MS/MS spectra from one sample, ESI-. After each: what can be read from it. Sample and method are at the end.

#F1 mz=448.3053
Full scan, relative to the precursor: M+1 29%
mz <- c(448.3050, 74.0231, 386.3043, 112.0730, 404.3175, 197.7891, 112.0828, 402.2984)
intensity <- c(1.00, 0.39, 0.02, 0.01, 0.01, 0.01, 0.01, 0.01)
The ion is C26H42NO5-. Likely class: Steroids and steroid derivatives. Estimated probability 1.00. RT 5.3 min. Energy setting: 30.
Peak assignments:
- 448.3050 precursor
- 386.3043 C25H40NO2-
- 74.0231 C2H4NO2-

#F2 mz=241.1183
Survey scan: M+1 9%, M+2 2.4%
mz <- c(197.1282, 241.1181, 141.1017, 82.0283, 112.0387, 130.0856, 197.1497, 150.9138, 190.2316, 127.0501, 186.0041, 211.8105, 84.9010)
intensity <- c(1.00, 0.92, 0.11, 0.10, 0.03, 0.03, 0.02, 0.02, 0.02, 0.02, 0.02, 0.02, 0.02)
Ion C11H17N2O4-, likely [M-H]- of C11H18N2O4; structure open. Likely class: Carboxylic acids and derivatives. Estimated probability 0.99. RT 5.3 min. Energy setting: 30.
Possible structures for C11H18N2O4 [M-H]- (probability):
- 0.41 Pyroglutamylleucine, CC(C)CC(NC(=O)C1CCC(=O)N1)C(=O)O
- 0.28 PyroglutamylIsoleucine, CCC(C)C(NC(=O)C1CCC(=O)N1)C(=O)O
- 0.05 2-[(5-oxopyrrolidine-2-carbonyl)amino]hexanoic acid, CCCCC(NC(=O)C1CCC(=O)N1)C(=O)O
- 0.26 other
Peak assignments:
- 241.1181 precursor
- 197.1282 C10H17N2O2-
- 141.1017 C7H13N2O-
- 82.0283 C4H4NO-

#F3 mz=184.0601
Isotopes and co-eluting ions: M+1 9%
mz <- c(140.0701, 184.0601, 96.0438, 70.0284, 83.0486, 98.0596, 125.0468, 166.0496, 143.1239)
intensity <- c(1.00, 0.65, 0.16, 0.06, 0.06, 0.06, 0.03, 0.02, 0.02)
Ion C8H10NO4-, likely [M-H]- of C8H11NO4; structure open. Estimated probability 0.98. RT 5.3 min. Energy setting: 30.
Peak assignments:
- 184.0601 precursor
- 140.0701 C7H10NO2-
- 98.0596 C5H8NO-
- 96.0438 C5H6NO-
- 83.0486 C5H7O-
- 70.0284 C3H4NO-

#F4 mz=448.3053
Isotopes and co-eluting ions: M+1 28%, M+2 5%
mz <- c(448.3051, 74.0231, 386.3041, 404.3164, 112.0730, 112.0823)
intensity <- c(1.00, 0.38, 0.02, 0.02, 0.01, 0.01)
The ion is C26H42NO5-. Likely class: Steroids and steroid derivatives. Estimated probability 1.00. RT 5.3 min. Energy setting: 30.
Peak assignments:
- 448.3051 precursor
- 404.3164 C25H42NO3-
- 386.3041 C25H40NO2-
- 74.0231 C2H4NO2-

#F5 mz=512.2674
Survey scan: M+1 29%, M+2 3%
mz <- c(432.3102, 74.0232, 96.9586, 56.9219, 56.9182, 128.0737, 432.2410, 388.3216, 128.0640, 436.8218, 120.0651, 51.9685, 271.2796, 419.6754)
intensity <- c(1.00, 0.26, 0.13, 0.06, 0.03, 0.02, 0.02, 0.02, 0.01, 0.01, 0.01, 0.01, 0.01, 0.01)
Sulfoglycolithocholic acid, CC(CCC(=O)NCC(=O)O)C1CCC2C3CCC4CC(OS(=O)(=O)O)CCC4(C)C3CCC12C; C26H43NO7S, [M-H]-. No standard was run. Likely class: Steroids and steroid derivatives. Estimated probability 0.96. RT 5.4 min. Energy setting: 30.
Possible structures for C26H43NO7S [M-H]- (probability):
- 0.96 Sulfoglycolithocholic acid, CC(CCC(=O)NCC(=O)O)C1CCC2C3CCC4CC(OS(=O)(=O)O)CCC4(C)C3CCC12C
- 0.04 other
Peak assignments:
- 432.3102 C26H42NO4-
- 96.9586 HO4S- hydrogen sulfate
- 74.0232 C2H4NO2- glycinate

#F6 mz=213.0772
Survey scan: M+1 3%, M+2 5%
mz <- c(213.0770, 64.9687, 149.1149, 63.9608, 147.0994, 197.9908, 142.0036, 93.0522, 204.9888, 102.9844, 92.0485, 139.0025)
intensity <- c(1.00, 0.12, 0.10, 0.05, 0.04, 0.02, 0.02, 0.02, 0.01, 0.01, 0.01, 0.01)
No confident match or formula. RT 5.4 min. Energy setting: 30.

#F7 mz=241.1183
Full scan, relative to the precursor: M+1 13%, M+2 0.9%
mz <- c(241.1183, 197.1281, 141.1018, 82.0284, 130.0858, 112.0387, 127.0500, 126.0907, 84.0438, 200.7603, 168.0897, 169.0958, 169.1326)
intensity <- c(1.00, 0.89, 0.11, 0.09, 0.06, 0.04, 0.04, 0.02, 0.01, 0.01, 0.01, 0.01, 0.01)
The ion is C11H17N2O4-. Likely class: Carboxylic acids and derivatives. Estimated probability 1.00. RT 5.4 min. Energy setting: 30.
Peak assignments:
- 241.1183 precursor
- 197.1281 C10H17N2O2-
- 141.1018 C7H13N2O-
- 130.0858 C6H12NO2-
- 127.0500 C5H7N2O2-
- 112.0387 C5H6NO2-
- 82.0284 C4H4NO-

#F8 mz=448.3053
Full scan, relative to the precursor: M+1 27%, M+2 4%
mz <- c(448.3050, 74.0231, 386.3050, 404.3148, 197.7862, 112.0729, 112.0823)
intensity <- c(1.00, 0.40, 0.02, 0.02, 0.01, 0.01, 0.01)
The ion is C26H42NO5-. Likely class: Steroids and steroid derivatives. Estimated probability 1.00. RT 5.4 min. Energy setting: 30.
Peak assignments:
- 448.3050 precursor
- 404.3148 C25H42NO3-
- 386.3050 C25H40NO2-
- 74.0231 C2H4NO2-

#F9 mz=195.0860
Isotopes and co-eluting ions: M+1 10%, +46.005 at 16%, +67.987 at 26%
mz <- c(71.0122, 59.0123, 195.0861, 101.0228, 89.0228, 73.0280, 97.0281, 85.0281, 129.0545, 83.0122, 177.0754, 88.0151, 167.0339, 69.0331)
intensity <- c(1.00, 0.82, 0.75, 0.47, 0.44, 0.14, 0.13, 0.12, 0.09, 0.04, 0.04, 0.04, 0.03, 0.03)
The ion is C7H15O6-. Estimated probability 1.00. RT 5.4 min. Energy setting: 30.
Peak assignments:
- 195.0861 precursor
- 177.0754 C7H13O5-
- 129.0545 C6H9O3-
- 101.0228 C4H5O3-
- 97.0281 C5H5O2-
- 89.0228 C3H5O3-
- 85.0281 C4H5O2-
- 83.0122 C4H3O2-
- 73.0280 C3H5O2-
- 71.0122 C3H3O2-
- 59.0123 C2H3O2-

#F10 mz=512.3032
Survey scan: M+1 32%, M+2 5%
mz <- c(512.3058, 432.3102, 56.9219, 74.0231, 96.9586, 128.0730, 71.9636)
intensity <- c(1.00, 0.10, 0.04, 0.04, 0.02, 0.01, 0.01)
Unknown. RT 5.4 min. Energy setting: 30.

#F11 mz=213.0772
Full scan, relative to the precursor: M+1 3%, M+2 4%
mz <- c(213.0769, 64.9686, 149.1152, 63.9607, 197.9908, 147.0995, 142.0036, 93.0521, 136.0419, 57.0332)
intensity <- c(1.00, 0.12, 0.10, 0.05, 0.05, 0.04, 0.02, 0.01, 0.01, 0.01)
Unknown. RT 5.4 min. Energy setting: 30.

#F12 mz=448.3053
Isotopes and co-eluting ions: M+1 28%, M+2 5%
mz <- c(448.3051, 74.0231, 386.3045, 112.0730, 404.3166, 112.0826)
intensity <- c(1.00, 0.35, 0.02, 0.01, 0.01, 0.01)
The ion is C26H42NO5-. Likely class: Steroids and steroid derivatives. Estimated probability 1.00. RT 5.4 min. Energy setting: 30.
Peak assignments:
- 448.3051 precursor
- 386.3045 C25H40NO2-
- 74.0231 C2H4NO2-

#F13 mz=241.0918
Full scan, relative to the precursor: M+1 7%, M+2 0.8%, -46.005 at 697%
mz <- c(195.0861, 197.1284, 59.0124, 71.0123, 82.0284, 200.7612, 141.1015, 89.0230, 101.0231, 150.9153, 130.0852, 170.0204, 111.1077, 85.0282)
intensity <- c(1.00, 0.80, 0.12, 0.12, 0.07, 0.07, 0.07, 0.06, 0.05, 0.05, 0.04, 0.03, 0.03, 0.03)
The ion is C8H17O8-. Estimated probability 1.00. RT 5.5 min. Energy setting: 30.
Peak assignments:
- 195.0861 C7H15O6-
- 101.0231 C4H5O3-
- 89.0230 C3H5O3-
- 71.0123 C3H3O2-
- 59.0124 C2H3O2-

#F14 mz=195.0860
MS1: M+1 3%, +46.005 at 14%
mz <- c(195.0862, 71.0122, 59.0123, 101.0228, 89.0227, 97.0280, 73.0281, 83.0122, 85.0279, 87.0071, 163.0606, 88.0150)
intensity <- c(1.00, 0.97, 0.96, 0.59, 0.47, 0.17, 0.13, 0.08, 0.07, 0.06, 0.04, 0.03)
Ion C7H15O6-, likely [M-H]- of C7H16O6; structure open. Estimated probability 1.00. RT 5.5 min. Energy setting: 30.
Possible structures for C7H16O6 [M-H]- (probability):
- 0.07 5-methoxyhexane-1,2,3,4,6-pentol, COC(CO)C(O)C(O)C(O)CO
- 0.04 heptane-1,2,3,4,5,6-hexaol, CC(O)C(O)C(O)C(O)C(O)CO
- 0.03 2-methylhexane-1,2,3,4,5,6-hexol, CC(O)(CO)C(O)C(O)C(O)CO
- 0.86 other
Peak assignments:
- 195.0862 precursor
- 163.0606 C6H11O5-
- 101.0228 C4H5O3-
- 97.0280 C5H5O2-
- 89.0227 C3H5O3-
- 87.0071 C3H3O3-
- 85.0279 C4H5O2-
- 83.0122 C4H3O2-
- 73.0281 C3H5O2-
- 71.0122 C3H3O2-
- 59.0123 C2H3O2-

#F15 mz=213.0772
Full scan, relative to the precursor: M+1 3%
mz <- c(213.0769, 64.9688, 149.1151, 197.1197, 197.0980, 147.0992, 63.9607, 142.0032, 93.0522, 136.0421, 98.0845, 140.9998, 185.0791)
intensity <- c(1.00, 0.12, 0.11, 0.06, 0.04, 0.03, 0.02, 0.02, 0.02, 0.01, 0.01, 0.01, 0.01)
Not annotated. RT 5.5 min. Energy setting: 30.

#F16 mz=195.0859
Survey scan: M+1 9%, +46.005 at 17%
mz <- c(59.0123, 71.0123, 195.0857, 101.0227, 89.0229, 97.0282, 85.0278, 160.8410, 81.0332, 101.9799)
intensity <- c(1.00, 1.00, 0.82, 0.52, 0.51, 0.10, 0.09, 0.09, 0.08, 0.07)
Ion C7H15O6-, likely [M-H]- of C7H16O6; structure open. Estimated probability 0.99. RT 5.6 min. Energy setting: 30.
Possible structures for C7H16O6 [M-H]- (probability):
- 0.07 5-methoxyhexane-1,2,3,4,6-pentol, COC(CO)C(O)C(O)C(O)CO
- 0.04 heptane-1,2,3,4,5,6-hexaol, CC(O)C(O)C(O)C(O)C(O)CO
- 0.03 2-methylhexane-1,2,3,4,5,6-hexol, CC(O)(CO)C(O)C(O)C(O)CO
- 0.86 other
Peak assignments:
- 195.0857 precursor
- 101.0227 C4H5O3-
- 97.0282 C5H5O2-
- 89.0229 C3H5O3-
- 85.0278 C4H5O2-
- 81.0332 C5H5O-
- 71.0123 C3H3O2-
- 59.0123 C2H3O2-

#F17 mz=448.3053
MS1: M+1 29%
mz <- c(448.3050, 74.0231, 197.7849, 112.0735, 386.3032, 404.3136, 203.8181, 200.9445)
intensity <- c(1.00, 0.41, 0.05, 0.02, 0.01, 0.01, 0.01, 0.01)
The ion is C26H42NO5-. Likely class: Steroids and steroid derivatives. Estimated probability 1.00. RT 5.6 min. Energy setting: 30.
Peak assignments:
- 448.3050 precursor
- 74.0231 C2H4NO2-

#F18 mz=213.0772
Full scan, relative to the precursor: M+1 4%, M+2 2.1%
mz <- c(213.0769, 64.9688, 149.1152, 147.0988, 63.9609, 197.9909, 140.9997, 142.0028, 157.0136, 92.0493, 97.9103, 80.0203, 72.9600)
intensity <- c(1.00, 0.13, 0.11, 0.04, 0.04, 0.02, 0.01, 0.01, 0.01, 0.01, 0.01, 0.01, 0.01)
No annotation. RT 5.6 min. Energy setting: 30.

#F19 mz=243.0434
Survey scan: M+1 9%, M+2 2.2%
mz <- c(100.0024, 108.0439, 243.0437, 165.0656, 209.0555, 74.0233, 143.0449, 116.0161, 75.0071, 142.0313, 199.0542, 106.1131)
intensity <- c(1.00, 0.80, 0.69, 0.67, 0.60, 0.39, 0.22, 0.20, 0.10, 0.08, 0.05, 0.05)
Ion C9H11N2O4S-, likely [M-H]- of C9H12N2O4S; structure open. Likely class: Carboxylic acids and derivatives. Estimated probability 0.72. RT 5.6 min. Energy setting: 30.
Possible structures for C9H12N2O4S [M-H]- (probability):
- 0.20 O=C(O)CNC(=O)C1CSC2CCC(=O)N21 (in silico)
- 0.80 other
Peak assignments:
- 243.0437 precursor
- 209.0555 C9H9N2O4-
- 199.0542 C8H11N2O2S-
- 165.0656 C8H9N2O2-
- 143.0449 C5H7N2O3-
- 142.0313 C6H8NOS-
- 116.0161 C4H6NOS-
- 108.0439 C6H6NO-
- 100.0024 C3H2NO3-
- 75.0071 C2H3O3-
- 74.0233 C2H4NO2-

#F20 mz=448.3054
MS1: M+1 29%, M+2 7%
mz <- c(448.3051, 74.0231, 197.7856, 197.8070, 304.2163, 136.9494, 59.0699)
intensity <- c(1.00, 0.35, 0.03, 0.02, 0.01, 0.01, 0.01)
The ion is C26H42NO5-. Likely class: Steroids and steroid derivatives. Estimated probability 1.00. RT 5.7 min. Energy setting: 30.
Peak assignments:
- 448.3051 precursor
- 74.0231 C2H4NO2-

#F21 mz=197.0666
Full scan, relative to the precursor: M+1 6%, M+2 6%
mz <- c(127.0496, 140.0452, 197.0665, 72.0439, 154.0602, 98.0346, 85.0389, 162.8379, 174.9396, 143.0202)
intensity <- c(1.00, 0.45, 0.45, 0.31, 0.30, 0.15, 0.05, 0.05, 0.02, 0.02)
5-Acetylamino-6-amino-3-methyluracil, C7H10N4O3, [M-H]-, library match (level 2). SMILES CC(=O)Nc1c(N)[nH]c(=O)n(C)c1=O. Class: Organic nitrogen compounds > Organonitrogen compounds. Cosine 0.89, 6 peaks. RT 5.7 min. Energy setting: 30.
Peak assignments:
- 197.0665 precursor
- 154.0602 C6H8N3O2-
- 140.0452 C5H6N3O2- from *c1c(N)[nH]c(=O)n(C)c1=O
- 127.0496 C5H7N2O2-
- 98.0346 C3H4N3O-
- 85.0389 C3H5N2O-
- 72.0439 C3H6NO-

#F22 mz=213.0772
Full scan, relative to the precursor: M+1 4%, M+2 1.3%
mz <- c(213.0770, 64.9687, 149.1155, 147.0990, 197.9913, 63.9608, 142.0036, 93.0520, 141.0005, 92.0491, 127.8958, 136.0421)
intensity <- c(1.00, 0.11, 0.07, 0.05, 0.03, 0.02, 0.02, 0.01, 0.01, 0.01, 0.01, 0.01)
No confident match or formula. RT 5.7 min. Energy setting: 30.

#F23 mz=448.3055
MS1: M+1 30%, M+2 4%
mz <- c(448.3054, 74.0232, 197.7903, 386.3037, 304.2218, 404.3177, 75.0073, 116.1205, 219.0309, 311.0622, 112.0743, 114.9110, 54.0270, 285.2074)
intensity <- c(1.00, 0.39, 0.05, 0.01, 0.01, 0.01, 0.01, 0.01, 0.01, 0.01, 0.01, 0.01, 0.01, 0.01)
The ion is C26H42NO5-. Likely class: Steroids and steroid derivatives. Estimated probability 1.00. RT 5.7 min. Energy setting: 30.
Peak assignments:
- 448.3054 precursor
- 74.0232 C2H4NO2-

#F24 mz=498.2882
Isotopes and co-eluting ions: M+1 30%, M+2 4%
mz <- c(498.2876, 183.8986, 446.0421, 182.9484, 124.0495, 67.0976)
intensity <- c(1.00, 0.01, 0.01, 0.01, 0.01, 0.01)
No confident match or formula. RT 5.7 min. Energy setting: 30.

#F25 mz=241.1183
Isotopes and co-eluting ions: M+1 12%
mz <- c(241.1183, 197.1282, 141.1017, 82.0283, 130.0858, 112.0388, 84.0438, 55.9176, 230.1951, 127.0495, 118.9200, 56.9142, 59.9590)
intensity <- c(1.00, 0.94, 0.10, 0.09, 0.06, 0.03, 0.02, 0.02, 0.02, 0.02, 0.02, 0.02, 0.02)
Ion C11H17N2O4-, likely [M-H]- of C11H18N2O4; structure open. Likely class: Carboxylic acids and derivatives. Estimated probability 1.00. RT 5.7 min. Energy setting: 30.
Possible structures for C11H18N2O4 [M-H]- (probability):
- 0.41 Pyroglutamylleucine, CC(C)CC(NC(=O)C1CCC(=O)N1)C(=O)O
- 0.28 PyroglutamylIsoleucine, CCC(C)C(NC(=O)C1CCC(=O)N1)C(=O)O
- 0.05 2-[(5-oxopyrrolidine-2-carbonyl)amino]hexanoic acid, CCCCC(NC(=O)C1CCC(=O)N1)C(=O)O
- 0.26 other
Peak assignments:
- 241.1183 precursor
- 197.1282 C10H17N2O2-
- 141.1017 C7H13N2O-
- 130.0858 C6H12NO2-
- 82.0283 C4H4NO-

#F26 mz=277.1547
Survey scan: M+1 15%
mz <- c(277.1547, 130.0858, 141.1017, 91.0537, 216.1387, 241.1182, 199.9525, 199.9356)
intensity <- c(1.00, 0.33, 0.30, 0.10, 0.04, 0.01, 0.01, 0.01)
The ion is C15H21N2O3-. Likely class: Carboxylic acids and derivatives. Estimated probability 1.00. RT 5.7 min. Energy setting: 30.
Peak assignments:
- 277.1547 precursor
- 216.1387 C14H18NO-
- 141.1017 C7H13N2O-
- 130.0858 C6H12NO2-
- 91.0537 C7H7-

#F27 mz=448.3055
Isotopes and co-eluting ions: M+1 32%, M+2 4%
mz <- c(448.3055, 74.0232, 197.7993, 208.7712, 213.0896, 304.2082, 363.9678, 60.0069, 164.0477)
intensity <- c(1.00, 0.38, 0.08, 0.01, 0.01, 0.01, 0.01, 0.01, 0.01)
The ion is C26H42NO5-. Likely class: Steroids and steroid derivatives. Estimated probability 0.98. RT 5.8 min. Energy setting: 30.
Peak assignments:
- 448.3055 precursor
- 74.0232 C2H4NO2-

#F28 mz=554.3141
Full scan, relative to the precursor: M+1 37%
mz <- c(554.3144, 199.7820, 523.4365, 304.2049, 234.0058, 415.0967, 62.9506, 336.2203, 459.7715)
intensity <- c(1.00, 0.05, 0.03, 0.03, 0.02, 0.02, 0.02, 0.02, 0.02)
No annotation. RT 5.8 min. Energy setting: 30.

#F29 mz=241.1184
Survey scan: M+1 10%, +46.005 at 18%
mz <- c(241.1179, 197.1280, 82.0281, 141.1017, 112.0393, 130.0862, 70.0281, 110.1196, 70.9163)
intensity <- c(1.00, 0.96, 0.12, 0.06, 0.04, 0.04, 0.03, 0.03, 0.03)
Ion C11H17N2O4-, likely [M-H]- of C11H18N2O4; structure open. Likely class: Carboxylic acids and derivatives. Estimated probability 0.99. RT 5.8 min. Energy setting: 30.
Possible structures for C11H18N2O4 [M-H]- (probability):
- 0.41 Pyroglutamylleucine, CC(C)CC(NC(=O)C1CCC(=O)N1)C(=O)O
- 0.28 PyroglutamylIsoleucine, CCC(C)C(NC(=O)C1CCC(=O)N1)C(=O)O
- 0.05 2-[(5-oxopyrrolidine-2-carbonyl)amino]hexanoic acid, CCCCC(NC(=O)C1CCC(=O)N1)C(=O)O
- 0.26 other
Peak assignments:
- 241.1179 precursor
- 197.1280 C10H17N2O2-
- 141.1017 C7H13N2O-
- 112.0393 C5H6NO2-
- 82.0281 C4H4NO-

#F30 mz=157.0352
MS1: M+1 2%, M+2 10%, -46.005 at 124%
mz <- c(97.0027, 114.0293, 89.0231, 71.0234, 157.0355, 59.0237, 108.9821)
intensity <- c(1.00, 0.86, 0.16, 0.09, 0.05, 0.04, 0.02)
Putatively Allantoin (C4H6N4O3, [M-H]-): O=C1NC(=O)NC1NC(N)=O The spectrum does not separate it from allantonin (NC(=O)Nc1[nH]c(=O)[nH]c1O). (Organoheterocyclic compounds > Azoles). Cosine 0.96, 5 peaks. RT 5.8 min. Energy setting: 30.
Peak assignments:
- 157.0355 precursor
- 114.0293 C3H4N3O2-
- 97.0027 C3HN2O2-
- 71.0234 C2H3N2O-

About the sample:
Sample origin: Homo sapiens
Mass spectrometer: Thermo Q Exactive Plus Orbitrap
Preparation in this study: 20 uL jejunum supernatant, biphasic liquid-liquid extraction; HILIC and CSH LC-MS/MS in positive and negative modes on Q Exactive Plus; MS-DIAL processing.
Method: HILIC, negative mode
Time: time point 8
Material: jejunum lumen supernatant
Sample metadata: factor: Time point 8
Study: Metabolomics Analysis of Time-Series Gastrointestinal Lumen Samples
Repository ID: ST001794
